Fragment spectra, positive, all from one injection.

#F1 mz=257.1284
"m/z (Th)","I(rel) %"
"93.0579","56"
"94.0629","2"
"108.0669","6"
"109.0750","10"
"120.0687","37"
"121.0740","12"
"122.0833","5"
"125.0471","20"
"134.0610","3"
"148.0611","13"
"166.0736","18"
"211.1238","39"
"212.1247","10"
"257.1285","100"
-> The ion is C15H17N2O2+. Likely class: Carboxylic acids and derivatives. (p = 0.99). RT = 3.5 min.
Peak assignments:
- 257.1285 = precursor
- 211.1238 = C14H15N2+ loss of CH2O2
- 166.0736 = C8H10N2O2+•
- 134.0610 = C8H8NO+
- 125.0471 = C6H7NO2+•
- 120.0687 = C7H8N2+•
- 93.0579 = C6H7N+•

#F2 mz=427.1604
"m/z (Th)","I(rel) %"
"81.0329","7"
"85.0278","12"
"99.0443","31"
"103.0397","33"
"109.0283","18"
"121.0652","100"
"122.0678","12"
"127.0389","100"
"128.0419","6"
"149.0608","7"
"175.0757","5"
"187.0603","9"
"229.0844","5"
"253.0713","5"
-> The ion is C20H27O10+. (p = 1.00). RT = 3.6 min.
Candidates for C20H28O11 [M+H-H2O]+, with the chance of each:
- CC(O)(CC(=O)O)CC(=O)OCC1OC(Oc2ccc(CCO)cc2)C(O)C(O)C1O (21%)
- not listed (79%)
Peak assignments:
- 253.0713 = C12H13O6+
- 187.0603 = C8H11O5+
- 175.0757 = C11H11O2+
- 149.0608 = C9H9O2+
- 127.0389 = C6H7O3+
- 121.0652 = C8H9O+
- 109.0283 = C6H5O2+
- 103.0397 = C4H7O3+
- 99.0443 = C5H7O2+
- 85.0278 = C4H5O2+
- 81.0329 = C5H5O+

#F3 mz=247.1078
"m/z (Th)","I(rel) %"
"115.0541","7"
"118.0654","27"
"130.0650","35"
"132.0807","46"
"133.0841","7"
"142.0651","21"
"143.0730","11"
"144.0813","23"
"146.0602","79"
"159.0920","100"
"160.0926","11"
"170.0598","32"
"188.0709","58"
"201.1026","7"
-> [M+H]+, C13H14N2O3, C(c1c[nH]c2ccccc12)C(N=C(C)O)C(=O)O, N-Acetyltryptophan [level 2]. Compound class: Carboxylic acids and derivatives. RT = 3.7 min.
Peak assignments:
- 201.1026 = C12H13N2O+ loss of CH2O2
- 188.0709 = C11H10NO2+ loss of C2H5NO
- 170.0598 = C11H8NO+ loss of C2H7NO2
- 159.0920 = C10H11N2+ tryptophan immonium
- 146.0602 = C9H8NO+
- 144.0813 = C10H10N+
- 143.0730 = C10H9N+•
- 142.0651 = C10H8N+
- 132.0807 = C9H10N+
- 130.0650 = C9H8N+ indolylmethyl (quinolinium)
- 118.0654 = C8H8N+
- 115.0541 = C9H7+

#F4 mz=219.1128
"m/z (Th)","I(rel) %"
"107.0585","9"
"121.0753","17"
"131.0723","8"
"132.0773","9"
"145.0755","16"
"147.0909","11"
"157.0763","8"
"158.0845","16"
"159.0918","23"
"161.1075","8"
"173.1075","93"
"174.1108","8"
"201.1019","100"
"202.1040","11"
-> Likely formula C12H14N2O2 ([M+H]+, ion C12H15N2O2+). (p = 0.99). RT = 3.7 min.
Candidates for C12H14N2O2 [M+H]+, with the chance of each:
- [5-[(3,6-dimethylpyrazin-2-yl)methyl]furan-2-yl]methanol, Cc1cnc(C)c(Cc2ccc(CO)o2)n1 (6%)
- [5-[(3,5-dimethylpyrazin-2-yl)methyl]furan-2-yl]methanol, Cc1cnc(Cc2ccc(CO)o2)c(C)n1 (5%)
- not listed (89%)
Peak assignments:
- 201.1019 = C12H13N2O+ loss of H2O
- 173.1075 = C11H13N2+ loss of CH2O2
- 161.1075 = C10H13N2+ loss of C2H2O2
- 159.0918 = C10H11N2+ loss of C2H4O2
- 158.0845 = C10H10N2+•
- 157.0763 = C10H9N2+ loss of C2H6O2
- 145.0755 = C9H9N2+ loss of C3H6O2
- 121.0753 = C7H9N2+ loss of C5H6O2

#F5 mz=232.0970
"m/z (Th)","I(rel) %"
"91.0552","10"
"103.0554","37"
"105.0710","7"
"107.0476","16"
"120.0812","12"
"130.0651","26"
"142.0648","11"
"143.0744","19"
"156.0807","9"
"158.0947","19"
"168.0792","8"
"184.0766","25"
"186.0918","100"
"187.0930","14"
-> Likely formula C13H13NO3 ([M+H]+, ion C13H14NO3+). Likely class: Carboxylic acids and derivatives. (p = 0.92). RT = 3.7 min.
Candidates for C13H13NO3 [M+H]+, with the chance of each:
- 2-(furan-2-ylamino)-3-phenylpropanoic acid, O=C(O)C(Cc1ccccc1)Nc1ccco1 (14%)
- O=C(O)C(Cc1ccccc1)N1CC=CC1=O (in silico) (14%)
- 2-(but-3-ynoylamino)-3-phenylpropanoic acid, C#CCC(=O)NC(Cc1ccccc1)C(=O)O (3%)
- not listed (69%)
Peak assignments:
- 186.0918 = C12H12NO+ loss of CH2O2
- 184.0766 = C12H10NO+ loss of CH4O2
- 156.0807 = C11H10N+ loss of C2H4O3
- 142.0648 = C10H8N+ loss of C3H6O3
- 130.0651 = C9H8N+
- 120.0812 = C8H10N+
- 105.0710 = C8H9+
- 91.0552 = C7H7+

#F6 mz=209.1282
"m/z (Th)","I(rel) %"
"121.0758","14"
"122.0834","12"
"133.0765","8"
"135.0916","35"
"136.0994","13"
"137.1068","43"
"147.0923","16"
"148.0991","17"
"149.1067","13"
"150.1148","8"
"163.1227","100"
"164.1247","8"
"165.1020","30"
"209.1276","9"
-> The ion is C11H17N2O2+. (p = 0.99). RT = 3.8 min.
Peak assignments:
- 209.1276 = precursor
- 165.1020 = C9H13N2O+ loss of C2H4O
- 163.1227 = C10H15N2+ loss of CH2O2
- 149.1067 = C9H13N2+ loss of C2H4O2
- 148.0991 = C9H12N2+•
- 147.0923 = C9H11N2+ loss of C2H6O2
- 137.1068 = C8H13N2+ loss of C3H4O2
- 136.0994 = C8H12N2+•
- 135.0916 = C8H11N2+ loss of C3H6O2
- 133.0765 = C8H9N2+ loss of C3H8O2
- 122.0834 = C7H10N2+•
- 121.0758 = C7H9N2+ loss of C4H8O2

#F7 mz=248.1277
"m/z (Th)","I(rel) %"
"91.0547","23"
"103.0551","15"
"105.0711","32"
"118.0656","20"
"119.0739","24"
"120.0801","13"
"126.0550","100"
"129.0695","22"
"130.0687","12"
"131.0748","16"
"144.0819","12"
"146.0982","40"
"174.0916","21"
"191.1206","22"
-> Likely formula C14H17NO3 ([M+H]+, ion C14H18NO3+). (p = 0.90). RT = 3.9 min.
Peak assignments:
- 174.0916 = C11H12NO+ loss of C3H6O2
- 144.0819 = C10H10N+
- 129.0695 = C10H9+
- 126.0550 = C6H8NO2+
- 120.0801 = C8H10N+
- 119.0739 = C8H9N+•
- 118.0656 = C8H8N+
- 105.0711 = C8H9+
- 103.0551 = C8H7+
- 91.0547 = C7H7+

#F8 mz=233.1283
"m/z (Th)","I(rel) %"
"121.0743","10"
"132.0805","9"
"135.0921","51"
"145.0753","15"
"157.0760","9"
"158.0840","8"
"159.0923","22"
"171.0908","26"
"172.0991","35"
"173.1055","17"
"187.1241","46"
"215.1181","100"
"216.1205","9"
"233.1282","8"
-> Likely formula C13H16N2O2 ([M+H]+, ion C13H17N2O2+). (p = 0.95). RT = 4.2 min.
Candidates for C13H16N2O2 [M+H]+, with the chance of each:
- Cc1nc(C)c(Cc2ccc(CO)o2)nc1C (in silico) (12%)
- 1-(furan-2-yl)-2-(3,5,6-trimethylpyrazin-2-yl)ethanol, Cc1nc(C)c(CC(O)c2ccco2)nc1C (4%)
- not listed (84%)
Peak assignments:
- 233.1282 = precursor
- 215.1181 = C13H15N2O+ loss of H2O
- 187.1241 = C12H15N2+ loss of CH2O2
- 172.0991 = C11H12N2+•
- 159.0923 = C10H11N2+ loss of C3H6O2
- 157.0760 = C10H9N2+ loss of C3H8O2
- 135.0921 = C8H11N2+ loss of C5H6O2
- 132.0805 = C9H10N+

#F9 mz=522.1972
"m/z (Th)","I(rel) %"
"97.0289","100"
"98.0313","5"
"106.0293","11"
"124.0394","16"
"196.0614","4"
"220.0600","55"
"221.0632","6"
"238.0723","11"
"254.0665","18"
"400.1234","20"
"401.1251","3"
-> Likely formula C25H31NO11 ([M+H]+, ion C25H32NO11+). Likely class: Organooxygen compounds. (p = 0.96). RT = 4.3 min.
Candidates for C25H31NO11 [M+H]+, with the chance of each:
- O=C(OCC1(O)COC(OC2C(OCCc3ccccc3)OC(CO)C(O)C2O)C1O)c1cccnc1 (in silico) (17%)
- not listed (83%)
Peak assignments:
- 400.1234 = C17H22NO10+
- 254.0665 = C11H12NO6+
- 238.0723 = C11H12NO5+
- 220.0600 = C11H10NO4+
- 196.0614 = C9H10NO4+
- 124.0394 = C6H6NO2+
- 106.0293 = C6H4NO+
- 97.0289 = C5H5O2+

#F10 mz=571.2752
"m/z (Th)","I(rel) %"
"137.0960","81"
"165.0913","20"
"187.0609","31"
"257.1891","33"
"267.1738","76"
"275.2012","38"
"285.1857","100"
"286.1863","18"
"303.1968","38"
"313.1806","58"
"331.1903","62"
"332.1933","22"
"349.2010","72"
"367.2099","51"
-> Likely formula C28H42O12 ([M+H]+, ion C28H43O12+). (p = 0.95). RT = 4.3 min.
Peak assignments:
- 349.2010 = C20H29O5+
- 331.1903 = C20H27O4+
- 313.1806 = C20H25O3+
- 303.1968 = C19H27O3+
- 285.1857 = C19H25O2+
- 275.2012 = C18H27O2+
- 267.1738 = C19H23O+
- 187.0609 = C8H11O5+
- 165.0913 = C10H13O2+
- 137.0960 = C9H13O+

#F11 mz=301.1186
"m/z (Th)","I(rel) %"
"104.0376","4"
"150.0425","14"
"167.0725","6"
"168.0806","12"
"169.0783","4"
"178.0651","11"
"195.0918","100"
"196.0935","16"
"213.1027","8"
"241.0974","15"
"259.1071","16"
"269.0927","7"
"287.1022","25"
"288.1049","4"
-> Likely formula C16H16N2O4 ([M+H]+, ion C16H17N2O4+). Likely class: Carboxylic acids and derivatives. (p = 1.00). RT = 4.6 min.
Candidates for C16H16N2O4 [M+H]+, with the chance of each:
- COC(=O)c1ccc(NC(Cc2ccccc2)C(=O)O)cn1 (in silico) (22%)
- not listed (78%)
Peak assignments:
- 287.1022 = C15H15N2O4+ loss of CH2
- 269.0927 = C15H13N2O3+ loss of CH4O
- 241.0974 = C14H13N2O2+ loss of C2H4O2
- 213.1027 = C13H13N2O+ loss of C3H4O3
- 195.0918 = C13H11N2+
- 178.0651 = C13H8N+
- 168.0806 = C12H10N+
- 150.0425 = C7H6N2O2+•

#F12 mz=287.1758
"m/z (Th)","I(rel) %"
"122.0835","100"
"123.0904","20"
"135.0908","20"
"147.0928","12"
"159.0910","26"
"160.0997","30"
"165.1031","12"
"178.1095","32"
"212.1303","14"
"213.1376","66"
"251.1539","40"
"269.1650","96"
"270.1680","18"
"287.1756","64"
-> Likely formula C17H22N2O2 ([M+H]+, ion C17H23N2O2+). (p = 0.98). RT = 4.6 min.
Peak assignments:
- 269.1650 = C17H21N2O+ loss of H2O
- 251.1539 = C17H19N2+ loss of 2 H2O
- 212.1303 = C14H16N2+•
- 178.1095 = C10H14N2O+•
- 165.1031 = C9H13N2O+
- 160.0997 = C10H12N2+•
- 147.0928 = C9H11N2+
- 122.0835 = C7H10N2+•

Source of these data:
Source given for the study: food metagenome
Acquired on: maXis
Preparation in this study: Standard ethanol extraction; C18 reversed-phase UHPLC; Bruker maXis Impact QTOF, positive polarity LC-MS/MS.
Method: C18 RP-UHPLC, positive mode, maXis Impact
Extract: ethanol
Study: GFOP - Food - Plate11 grain nut
Keywords: Global FoodOmics, GFOP, food, grain, nut, metabolome
MassIVE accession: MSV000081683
